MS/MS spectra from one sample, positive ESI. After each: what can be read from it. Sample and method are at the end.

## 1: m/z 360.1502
163.0756 / 1000 C10H11O2+
85.0286 / 450 C4H5O2+
105.0337 / 374 C7H5O+
145.0498 / 282 C6H9O4+
127.0392 / 209 C6H7O3+
164.0788 / 101
97.0286 / 99 C5H5O2+
84.0810 / 78
130.0866 / 54
147.1129 / 51
70.0655 / 48
69.0339 / 45 C4H5O+
109.0286 / 42 C6H5O2+
187.1443 / 41
Ion C12H26NO11+, likely [M+NH4]+ of C12H22O11; structure open. Confidence 0.91. Retention 0.3 min.

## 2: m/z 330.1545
149.0600 / 1000 C9H9O2+
312.1445 / 255 C15H22NO6+
70.0656 / 188 C4H8N+
116.0708 / 158 C5H10NO2+
84.0810 / 150 C5H10N+
125.0712 / 143
209.0746 / 142
111.0442 / 127 C6H7O2+
86.0966 / 124 C5H12N+
211.1081 / 108
167.0706 / 97 C9H11O3+
81.0338 / 94 C5H5O+
122.0716 / 86
330.1552 / 85 precursor
Tentative composition C15H24NO7+. Confidence 0.53. Retention 0.3 min.

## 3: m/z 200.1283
200.1283 / 1000 precursor
72.0812 / 695 C4H10N+
70.0656 / 493 C4H8N+
102.0551 / 410 C4H8NO2+
84.0810 / 328 C5H10N+
86.0966 / 308 C5H12N+
182.1178 / 287 C10H16NO2+
86.0603 / 265 C4H8NO+
166.1229 / 255
182.0815 / 245
128.0708 / 244 C6H10NO2+
184.1334 / 239
182.0927 / 222
98.0602 / 213 C5H8NO+
The ion is C10H18NO3+. Confidence 0.99. Retention 0.3 min.

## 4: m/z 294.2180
206.1178 / 1000 C12H16NO2+
72.0812 / 675 C4H10N+
84.0810 / 395 C5H10N+
294.2179 / 387 precursor
277.1915 / 290 C16H25N2O2+
130.0865 / 164 C6H12NO2+
207.1213 / 131
120.0810 / 123 C8H10N+
70.0655 / 119 C4H8N+
276.1452 / 116
223.1445 / 104 C12H19N2O2+
102.0915 / 95 C5H12NO+
123.0918 / 94 C7H11N2+
107.0492 / 92 C7H7O+
The ion is C16H28N3O2+. Confidence 0.96. Retention 0.4 min.

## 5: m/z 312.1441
294.1339 / 1000 C15H20NO5+
312.1439 / 533 precursor
70.0656 / 397 C4H8N+
116.0708 / 270 C5H10NO2+
120.0810 / 237 C8H10N+
112.0871 / 206
199.1192 / 203
220.0972 / 179 C12H14NO3+
217.1298 / 166
198.1126 / 164 C10H16NO3+
167.0705 / 148 C9H11O3+
89.0599 / 142 C4H9O2+
295.1388 / 139
84.0811 / 137 C5H10N+
Ion C15H22NO6+; neutral C15H21NO6, RDBE 6; structure open. Retention 0.4 min.

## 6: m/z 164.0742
104.0530 / 1000 C4H10NS+
56.0501 / 808 C3H6N+
147.0477 / 509 C6H11O2S+
120.0810 / 303
61.0112 / 245 C2H5S+
116.0708 / 191 C5H10NO2+
164.0744 / 100 precursor
87.0265 / 96 C4H7S+
88.0395 / 91 C3H6NO2+
105.0337 / 76
105.0563 / 51
148.0512 / 35
The ion is C6H14NO2S+. Confidence 1.00. Retention 0.5 min.

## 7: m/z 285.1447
98.0602 / 1000 C5H8NO+
235.1081 / 282 C12H15N2O3+
169.0974 / 252 C8H13N2O2+
70.0655 / 172 C4H8N+
116.0708 / 158 C5H10NO2+
176.0709 / 154 C10H10NO2+
141.1024 / 127 C7H13N2O+
218.0816 / 93 C12H12NO3+
138.0552 / 84 C7H8NO2+
71.0495 / 62 C4H7O+
99.0636 / 59
250.1077 / 59 C13H16NO4+
84.0810 / 56 C5H10N+
285.1451 / 55 precursor
Tentative composition C13H21N2O5+. Confidence 0.59. Retention 0.5 min.

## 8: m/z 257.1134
128.1072 / 1000 C7H14NO+
257.1136 / 472 precursor
100.0758 / 425 C5H10NO+
239.1030 / 409 C11H15N2O4+
149.0712 / 281 C8H9N2O+
70.0655 / 241 C4H8N+
203.0817 / 210 C11H11N2O2+
221.0927 / 181 C11H13N2O3+
86.0966 / 170 C5H12N+
239.1392 / 165
84.0810 / 113 C5H10N+
175.0870 / 109 C10H11N2O+
149.0602 / 104 C9H9O2+
142.1229 / 102 C8H16NO+
Ion C11H17N2O5+, likely [M+H]+ of C11H16N2O5; structure open. Confidence 0.83. Retention 0.5 min.

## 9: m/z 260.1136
214.1077 / 1000 C10H16NO4+
130.0501 / 613 C5H8NO3+
242.1502 / 586
85.0650 / 423 C5H9O+
84.0446 / 355 C4H6NO+
197.1286 / 340
86.0966 / 339 C5H12N+
243.1344 / 308
132.1021 / 292 C6H14NO2+
216.1234 / 228 C10H18NO4+
83.0606 / 210
116.0708 / 198 C5H10NO2+
72.0812 / 172 C4H10N+
70.0656 / 170 C4H8N+
Ion C11H18NO6+, likely [M+H]+ of C11H17NO6; structure open. Confidence 0.92. Retention 0.6 min.

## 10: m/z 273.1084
171.0766 / 1000 C7H11N2O3+
153.0661 / 685 C7H9N2O2+
227.1028 / 433 C10H15N2O4+
273.1087 / 238 precursor
186.1127 / 188 C9H16NO3+
115.0867 / 175 C5H11N2O+
70.0656 / 165 C4H8N+
116.0707 / 136 C5H10NO2+
86.0966 / 129 C5H12N+
185.1287 / 123 C9H17N2O2+
255.0975 / 113 C11H15N2O5+
110.0604 / 99 C6H8NO+
112.0758 / 96 C6H10NO+
84.0810 / 89 C5H10N+
Ion C11H17N2O6+, likely [M+H]+ of C11H16N2O6; structure open. Confidence 0.85. Retention 0.7 min.

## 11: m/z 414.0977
159.0919 / 1000 C10H11N2+
317.1136 / 729 C16H17N2O5+
332.1247 / 362 C16H18N3O5+
170.0603 / 348
144.0811 / 321 C10H10N+
130.0655 / 317 C9H8N+
157.0764 / 291 C10H9N2+
334.1402 / 219 C16H20N3O5+
116.0706 / 196 C5H10NO2+
132.0810 / 195 C9H10N+
70.0656 / 146 C4H8N+
84.0446 / 115 C4H6NO+
318.1167 / 115
84.0810 / 113 C5H10N+
Ion C16H20N3O8S+, likely [M+H]+ of C16H19N3O8S; structure open. Confidence 0.95. Retention 1.0 min.
Structure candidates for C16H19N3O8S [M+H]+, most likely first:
  O=C(O)CCC(NC(=O)C(Cc1c[nH]c2ccccc12)NS(=O)(=O)O)C(=O)O (in silico) (0.07)
  NC(Cc1c[nH]c2ccccc12)C(=O)NC(CCC(=O)OS(=O)(=O)O)C(=O)O (in silico) (0.04)
  NC(Cc1cn(S(=O)(=O)O)c2ccccc12)C(=O)NC(CCC(=O)O)C(=O)O (in silico) (0.03)
  not listed (0.86)

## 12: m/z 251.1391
251.1393 / 1000 precursor
205.1338 / 480 C12H17N2O+
80.0498 / 146 C5H6N+
136.0760 / 83 C8H10NO+
138.0531 / 71
87.0442 / 62 C4H7O2+
154.0841 / 60
206.1376 / 54
120.0446 / 38 C7H6NO+
93.0701 / 36 C7H9+
151.0762 / 31 C9H11O2+
163.1234 / 31 C10H15N2+
95.0857 / 31 C7H11+
67.0546 / 29 C5H7+
The ion is C13H19N2O3+. Confidence 0.97. Retention 1.1 min.

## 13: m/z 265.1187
158.0604 / 1000 C10H8NO+
247.1083 / 143 C13H15N2O3+
146.0602 / 140 C9H8NO+
159.0635 / 131
265.1196 / 92 precursor
163.0759 / 84 C10H11O2+
130.0654 / 74 C9H8N+
162.0913 / 60 C10H12NO+
105.0337 / 60 C7H5O+
178.0866 / 45 C10H12NO2+
175.0869 / 42 C10H11N2O+
87.0443 / 41 C4H7O2+
86.0967 / 40
144.0810 / 39
The ion is C13H17N2O4+. Confidence 0.98. Retention 1.2 min.

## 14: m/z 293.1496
293.1495 / 1000 precursor
276.1237 / 721 C15H18NO4+
205.0496 / 374 C11H9O4+
70.0655 / 332 C4H8N+
267.8833 / 324
142.0501 / 261 C6H8NO3+
164.0740 / 250
104.0531 / 216
177.0548 / 191 C10H9O3+
72.0811 / 169 C4H10N+
123.0443 / 168 C7H7O2+
234.0764 / 158 C12H12NO4+
84.0447 / 154 C4H6NO+
147.0476 / 143
Tentative composition C15H21N2O4+. Confidence 0.56. Retention 1.2 min.

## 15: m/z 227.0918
149.0600 / 1000 C9H9O2+
209.1286 / 359
163.0757 / 345 C10H11O2+
125.0711 / 291
191.0704 / 181 C11H11O3+
105.0337 / 169 C7H5O+
130.0865 / 148
123.0443 / 142 C7H7O2+
90.9768 / 130
150.0634 / 93
183.0921 / 89
105.0701 / 83 C8H9+
81.0701 / 82 C6H9+
95.0857 / 79 C7H11+
Ion C11H15O5+, likely [M+H]+ of C11H14O5; structure open. Confidence 0.94. Retention 1.4 min.

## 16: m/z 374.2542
321.2068 / 1000 C19H29O4+
303.1960 / 453 C19H27O3+
285.1848 / 434 C19H25O2+
163.0756 / 331 C10H11O2+
267.1747 / 276
322.2100 / 239
105.0337 / 172 C7H5O+
144.0809 / 138 C10H10N+
149.0601 / 122 C9H9O2+
374.2541 / 105 precursor
95.0855 / 91 C7H11+
268.1780 / 87
145.1015 / 85 C11H13+
312.1013 / 80
Formula C19H35NO6 ([M+H]+), rings plus double bonds: 3. No structure assigned. Retention 1.4 min.

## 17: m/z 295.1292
120.0810 / 1000 C8H10N+
166.0865 / 633 C9H12NO2+
278.1146 / 287
84.0446 / 218 C4H6NO+
260.1036 / 197
191.1182 / 187
130.0500 / 89 C5H8NO3+
186.0916 / 89 C12H12NO+
206.1179 / 86
85.0286 / 85
261.0963 / 81
159.0655 / 76
121.0842 / 76
232.0974 / 67 C13H14NO3+
Tentative: Glutamylphenylalanine (C14H18N2O5, [M+H]+), NC(CCC(=O)NC(Cc1ccccc1)C(=O)O)C(=O)O, or a close isomer. Retention 1.7 min.

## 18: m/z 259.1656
126.0915 / 1000 C7H12NO+
188.0708 / 430
84.0810 / 287 C5H10N+
170.0604 / 222
86.0967 / 191 C5H12N+
145.0761 / 169 C9H9N2+
189.1237 / 163 C8H17N2O3+
152.0708 / 157
183.0656 / 111
259.1652 / 95 precursor
225.0765 / 82
132.1021 / 79 C6H14NO2+
84.0446 / 79 C4H6NO+
127.0950 / 75
Ion C12H23N2O4+, likely [M+H]+ of C12H22N2O4; structure open. Confidence 0.97. Retention 1.8 min.
Structure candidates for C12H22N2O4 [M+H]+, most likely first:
  CCCC(=O)NC(CCCCNC(C)=O)C(=O)O (in silico) (0.07)
  CCCC(=O)NCCCCC(NC(C)=O)C(=O)O (in silico) (0.05)
  not listed (0.88)

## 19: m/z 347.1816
188.0920 / 1000 C8H14NO4+
74.0604 / 528 C3H8NO+
301.1761 / 202 C14H25N2O5+
160.0971 / 196 C7H14NO3+
158.0815 / 182 C7H12NO3+
86.0966 / 178 C5H12N+
170.0815 / 178 C8H12NO3+
307.9859 / 159
87.0443 / 149 C4H7O2+
347.1816 / 132 precursor
172.0971 / 110 C8H14NO3+
230.1390 / 107 C11H20NO4+
130.0501 / 104 C5H8NO3+
219.9696 / 95
Ion C15H27N2O7+, likely [M+H]+ of C15H26N2O7; structure open. Confidence 0.97. Retention 1.9 min.

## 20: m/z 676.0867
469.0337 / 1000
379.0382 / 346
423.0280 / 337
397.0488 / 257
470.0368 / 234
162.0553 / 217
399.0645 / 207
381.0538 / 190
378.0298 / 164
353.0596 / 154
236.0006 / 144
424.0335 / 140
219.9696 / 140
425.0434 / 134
No confident match or formula. Retention 1.9 min.

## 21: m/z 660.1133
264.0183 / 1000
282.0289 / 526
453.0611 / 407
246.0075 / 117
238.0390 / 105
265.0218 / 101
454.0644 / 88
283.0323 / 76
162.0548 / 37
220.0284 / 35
No annotation. Retention 1.9 min.

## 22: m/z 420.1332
340.1761 / 1000 C17H26NO6+
85.0287 / 986 C4H5O2+
137.0600 / 876 C8H9O2+
70.0656 / 294 C4H8N+
179.0706 / 286 C10H11O3+
72.0812 / 276 C4H10N+
84.0811 / 219 C5H10N+
341.1795 / 189
86.0967 / 188 C5H12N+
247.0539 / 188
60.0814 / 174 C3H10N+
116.0709 / 168 C5H10NO2+
281.1019 / 105 C14H17O6+
144.1022 / 96 C7H14NO2+
Ion C17H26NO9S+, likely [M+H]+ of C17H25NO9S; structure open. Confidence 0.90. Retention 2.2 min.

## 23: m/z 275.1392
70.0656 / 1000 C4H8N+
116.0708 / 439 C5H10NO2+
275.1393 / 406 precursor
146.0603 / 344 C9H8NO+
95.0857 / 263 C7H11+
86.0966 / 260 C5H12N+
188.0709 / 252 C11H10NO2+
221.1542 / 235
133.1014 / 216 C10H13+
81.0702 / 196 C6H9+
119.0856 / 195 C9H11+
93.0702 / 184 C7H9+
121.1014 / 172
107.0857 / 160 C8H11+
The ion is C15H19N2O3+. This ion alone may not settle the call. Confidence 0.94. Retention 2.2 min.

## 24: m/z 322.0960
124.0759 / 1000 C7H10NO+
276.0905 / 512 C11H18NO5S+
164.1073 / 201 C10H14NO+
194.1178 / 158 C11H16NO2+
138.0553 / 85 C7H8NO2+
126.0552 / 77 C6H8NO2+
277.0939 / 68
208.0277 / 52 C6H10NO5S+
152.1073 / 51 C9H14NO+
220.0279 / 42 C7H10NO5S+
96.0809 / 32
Level 4: C12H19NO7S | [M+H]+. Retention 2.3 min.

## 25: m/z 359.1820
163.0756 / 1000 C10H11O2+
105.0337 / 327 C7H5O+
200.0919 / 188 C9H14NO4+
182.0815 / 163 C9H12NO3+
202.1075 / 125 C9H16NO4+
86.0966 / 100 C5H12N+
70.0655 / 88 C4H8N+
215.1393 / 72 C10H19N2O3+
116.0708 / 57 C5H10NO2+
136.0758 / 55 C8H10NO+
84.0810 / 51 C5H10N+
156.0658 / 47 C7H10NO3+
170.0815 / 42 C8H12NO3+
164.0790 / 41
Formula C16H26N2O7 ([M+H]+), rings plus double bonds: 5. No structure assigned. Retention 2.4 min.

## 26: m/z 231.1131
202.0865 / 1000 C12H12NO2+
214.1440 / 693
86.0966 / 494
70.0656 / 461 C4H8N+
196.1335 / 341
214.0866 / 331 C13H12NO2+
184.0760 / 254 C12H10NO+
203.0900 / 166
184.1335 / 139
101.0236 / 119
62.0606 / 118 C2H8NO+
112.0871 / 114
100.0394 / 103 C4H6NO2+
83.0857 / 103 C6H11+
Ion C13H15N2O2+, likely [M+H]+ of C13H14N2O2; structure open. Confidence 0.91. Retention 2.4 min.
Structure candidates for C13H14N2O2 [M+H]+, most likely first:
  2-{1H,2H,3H,4H,9H-pyrido[3,4-b]indol-1-yl}acetic acid, O=C(O)CC1NCCc2c1[nH]c1ccccc21 (0.17)
  CC1(C(=O)O)NCCc2c1[nH]c1ccccc21 (0.11)
  CC1NCC(C(=O)O)c2c1[nH]c1ccccc21 (0.06)
  not listed (0.66)

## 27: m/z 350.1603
192.1021 / 1000 C11H14NO2+
149.0600 / 689 C9H9O2+
297.1125 / 462 C18H17O4+
146.0967 / 407
279.1021 / 200 C18H15O3+
123.0442 / 171 C7H7O2+
86.0966 / 167
85.0650 / 146 C5H9O+
158.1180 / 144 C8H16NO2+
187.0756 / 144 C12H11O2+
306.2542 / 140
298.1161 / 140
81.0702 / 135 C6H9+
305.1867 / 123
The ion is C18H24NO6+. Confidence 0.99. Retention 2.5 min.

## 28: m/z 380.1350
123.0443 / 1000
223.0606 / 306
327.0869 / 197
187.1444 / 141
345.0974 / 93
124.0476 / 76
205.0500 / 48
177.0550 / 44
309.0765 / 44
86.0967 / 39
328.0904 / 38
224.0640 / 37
Unassigned. Retention 2.6 min.

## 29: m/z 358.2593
163.0757 / 1000 C10H11O2+
105.0337 / 346 C7H5O+
86.0967 / 238
81.0702 / 225 C6H9+
95.0857 / 195 C7H11+
93.0701 / 193 C7H9+
133.1014 / 176 C10H13+
107.0857 / 165 C8H11+
121.1014 / 161
132.1022 / 155
147.1171 / 153 C11H15+
85.0651 / 150 C5H9O+
137.0601 / 141 C8H9O2+
83.0494 / 138 C5H7O+
Tentative composition C19H36NO5+. Confidence 0.89. Retention 2.7 min.

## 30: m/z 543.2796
162.0553 / 1000 C9H8NO2+
146.0603 / 669 C9H8NO+
70.0655 / 467 C4H8N+
86.0967 / 294 C5H12N+
499.2529 / 231 C24H36N4NaO6+
543.2784 / 150 precursor
402.2007 / 144 C19H29N3NaO5+
213.1239 / 136 C10H17N2O3+
72.0811 / 135 C4H10N+
190.0503 / 131 C10H8NO3+
206.1181 / 128 C12H16NO2+
116.0708 / 126 C5H10NO2+
84.0811 / 120 C5H10N+
255.1318 / 117 C10H20N2NaO4+
Ion C26H40N4NaO7+, likely [M+Na]+ of C26H40N4O7; structure open. Likely class: Carboxylic acids and derivatives. This ion alone may not settle the call. Confidence 0.92. Retention 2.7 min.

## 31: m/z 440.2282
167.0706 / 1000 C9H11O3+
317.1501 / 714
206.1178 / 564 C12H16NO2+
72.0812 / 530
299.1396 / 467
188.0709 / 444 C11H10NO2+
86.0967 / 433
274.1444 / 404 C16H20NO3+
70.0656 / 305
107.0494 / 282 C7H7O+
163.0756 / 278 C10H11O2+
193.0862 / 251 C11H13O3+
81.0702 / 230 C6H9+
128.1072 / 224
The ion is C22H34NO8+. Confidence 0.94. Retention 2.9 min.

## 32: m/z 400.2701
329.2115 / 1000 C21H29O3+
311.2008 / 613 C21H27O2+
347.2220 / 572 C21H31O4+
400.2706 / 353 precursor
301.2165 / 303 C20H29O2+
86.0966 / 248
330.2149 / 232
283.2060 / 191 C20H27O+
159.1171 / 187 C12H15+
145.1014 / 185 C11H13+
95.0857 / 171 C7H11+
147.1170 / 167 C11H15+
107.0857 / 165 C8H11+
265.1956 / 159 C20H25+
The ion is C21H38NO6+. Confidence 0.92. Retention 3.0 min.

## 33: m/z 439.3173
114.0916 / 1000 C6H12NO+
206.1178 / 884 C12H16NO2+
131.1181 / 823 C6H15N2O+
115.0867 / 402 C5H11N2O+
421.3065 / 396 C24H41N2O4+
95.0857 / 373 C7H11+
403.2959 / 360 C24H39N2O3+
126.0222 / 357
81.0702 / 327 C6H9+
157.0965 / 317 C7H13N2O2+
439.3170 / 307 precursor
84.0810 / 296 C5H10N+
86.0966 / 292 C5H12N+
107.0857 / 289 C8H11+
Tentative composition C24H43N2O5+. Confidence 0.53. Retention 3.0 min.

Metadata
Species: Mus musculus
MS platform: Q Exactive
Study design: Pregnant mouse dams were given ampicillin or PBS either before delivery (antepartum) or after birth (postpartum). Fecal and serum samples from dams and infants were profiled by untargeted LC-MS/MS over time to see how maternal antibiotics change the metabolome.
Material: feces
Method: C18 positive mode DDA Q Exactive
Title: Maternal Infant Mouse Antibiotics
